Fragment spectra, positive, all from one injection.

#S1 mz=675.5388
86.085	7
98.983	18	H4O4P+
102.932	8
104.099	37
105.114	13
124.999	100
136.115	8
183.183	8
184.071	68
185.067	12	C4H14N2O4P+
339.002	6
345.212	11	C13H34N2O6P+
355.071	9
359.073	12
367.118	9
474.459	14
506.666	14
535.439	41
541.958	9
552.045	11
565.313	10
575.931	14
580.074	7
605.543	11
613.328	6
624.317	17
636.747	8
639.365	6
642.429	9
644.389	7
657.533	21	C37H74N2O5P+
658.570	7
659.567	8
671.868	6
672.401	19
673.491	15
Result: SM 32:1;O2, C37H75N2O6P, [M+H]+; sphingomyelin by its class-specific fragments. Only the total of carbons and double bonds is known. tR 518 s.

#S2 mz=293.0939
86.059	16	C4H8NO+
102.046	22	C8H6+•
114.055	46	C5H8NO2+
115.964	22
132.067	100	C8H8N2+•
139.949	5
160.046	18
160.840	4
163.031	7
Result: Ion C10H17N2O8+, likely [M+H]+ of C10H16N2O8; structure open. Estimated probability 0.94. tR 270 s.
Chance of each structure for C10H16N2O8 [M+H]+: 0.30 EDTA, O=C(O)CN(CCN(CC(=O)O)CC(=O)O)CC(=O)O | 0.05 O=COCN(CCN(CC(=O)O)CC(=O)O)CC(=O)O | 0.05 O=CC(O)N(CCN(CC(=O)O)CC(=O)O)CC(=O)O | 0.60 not listed

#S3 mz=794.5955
86.090	5
98.979	11
104.107	12	C5H14NO+
107.077	5
109.105	5
125.002	7
184.072	27	C5H15NO4P+
262.250	4	C18H32N+
273.835	4
468.245	5
505.333	6
519.389	5
520.406	4
539.073	5
553.195	5
554.360	4	C30H53NO6P+
594.536	4
636.868	6
653.519	13
655.550	12
656.539	6
657.587	9
723.508	4
737.432	9
752.246	6
758.542	6
759.592	5
760.593	4
775.495	5
780.543	5
780.741	6
781.525	9
782.584	8
783.548	7
786.842	4
794.599	100	C46H85NO7P+ (precursor)
Result: ether phosphatidylcholine; PC O-38:5; C46H84NO7P; [M+H]+. tR 587 s.

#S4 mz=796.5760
98.979	74
184.062	29
328.270	42
363.969	57
402.030	57
419.263	37
441.225	51	C22H36NO6P+•
479.324	54	C28H48O4P+
502.418	42
519.178	37
519.359	42	C31H52O4P+
521.390	25
575.333	26
578.943	25
585.913	31
599.516	25
635.379	43
655.565	43	C43H75O4+
658.567	31
697.553	69
736.178	34
738.474	82
739.458	62
752.547	29
757.489	68
758.527	29
760.583	100
761.552	69
769.358	40
780.562	48	C45H81O8P+•
781.529	35
783.570	37	C44H82NO8P+•
784.599	26
787.623	55
790.541	31
794.428	29
Result: Fragments are those of a phosphatidylethanolamine. Mass fits PE 40:4, C45H82NO8P, as [M+H]+. Sum composition; the individual chains are not resolved. tR 535 s.

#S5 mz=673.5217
74.939	6
95.077	10
98.975	17
104.101	20
124.996	27
184.071	36	C5H15NO4P+
286.276	8
353.193	6
357.108	4
367.221	8
392.202	7
398.865	10
427.741	11
459.314	9
461.288	7
483.301	6
489.345	8	C25H50N2O5P+
519.399	5
531.384	7
536.437	4	C29H63NO5P+
537.453	6
609.925	10
613.323	4
614.289	5
614.569	6
615.390	6
643.699	9
655.664	4
670.031	5
670.357	3
670.949	5
671.551	4
673.517	100	C37H74N2O6P+ (precursor)
Result: [M+H]+ of SM 32:2;O2, C37H73N2O6P (rule-based lipid annotation). Only the total of carbons and double bonds is known. tR 632 s.

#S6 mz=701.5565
104.108	7
124.998	20
184.072	19	C5H15NO4P+
184.965	1
260.909	1
274.163	2
304.260	2	C20H34NO+
309.272	4
311.150	3	C15H24N2O3P+
338.299	3
339.304	2	C25H39+
342.970	2
363.259	2
364.255	2
429.067	2
440.364	3
443.005	3
445.106	3
500.483	2	C34H62NO+
503.296	3
538.528	1
552.392	2
563.564	3
614.786	3
641.630	2
642.747	3
645.423	2
650.429	3
684.547	3
685.525	3	C38H74N2O6P+
698.446	3
699.382	2
699.744	2
701.552	100	C39H78N2O6P+ (precursor)
Result: sphingomyelin; SM 34:2;O2; C39H77N2O6P; [M+H]+. tR 611 s.

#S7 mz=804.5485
104.104	7
105.063	9
120.878	9
124.996	28
135.115	7
184.072	21	C5H15NO4P+
185.068	8	C8H11NO4+•
224.775	8
282.113	7
313.280	9
390.303	7
417.363	9
446.329	7
469.263	8
485.035	9
548.275	6	C29H43NO7P+
552.333	7
564.578	10
567.199	6
600.506	6	C35H71NO4P+
621.468	6
625.532	7
651.429	11
665.432	6
706.485	6	C41H71O7P+•
745.449	6
746.466	19
747.499	11
748.534	8	C44H77O7P+•
749.519	16
758.536	6
786.565	7
788.546	11
789.499	7
802.262	6
804.551	100	C46H79NO8P+ (precursor)
Result: phosphatidylcholine; PC 38:7; C46H78NO8P; [M+H]+. Sum composition; the individual chains are not resolved. tR 622 s.

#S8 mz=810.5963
86.094	6
98.976	16
104.101	19
124.994	27
184.072	42	C5H15NO4P+
185.072	6
335.949	3
448.160	3
481.918	3
505.918	4
528.331	3
546.331	4
552.013	3
552.320	5	C30H49O7P+•
552.481	6
559.054	5
668.819	3
714.973	6
720.392	3
735.565	3	C44H80O6P+
739.916	4
751.107	5
753.559	3
780.563	4
791.636	5
793.713	2
794.610	3
797.514	6
805.972	2
807.126	2
807.328	3
808.023	3
808.941	6
810.606	100
Result: [M+H]+ of PC 38:4, C46H84NO8P (rule-based lipid annotation). tR 526 s.

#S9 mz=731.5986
86.091	3
98.970	4
111.097	4
124.999	15
135.113	6	C5H15N2O2+
158.974	4
184.072	14	C5H15NO4P+
265.231	4
276.817	5
278.987	5
302.005	3
310.084	4
340.291	4
343.012	4
345.967	5
354.923	7
355.911	4
356.127	5
390.000	5
413.959	4
446.916	4
459.899	4
460.321	6
515.460	4
520.965	3
608.016	4
646.988	7
654.978	4
668.995	11
680.796	5
686.952	4
690.985	16
697.503	4
713.010	10
714.988	5
731.607	100	C41H84N2O6P+ (precursor)
Result: [M+H]+ of SM 36:1;O2, C41H83N2O6P (rule-based lipid annotation). tR 909 s.

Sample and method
Acquired on: micrOTOF-Q II
Study design: Cells infected with SARS-CoV-2 are studied by metabolomics and lipidomics using HPLC-MS to find biomarkers of the inflammatory condition.
Run details: run type: blank
Project: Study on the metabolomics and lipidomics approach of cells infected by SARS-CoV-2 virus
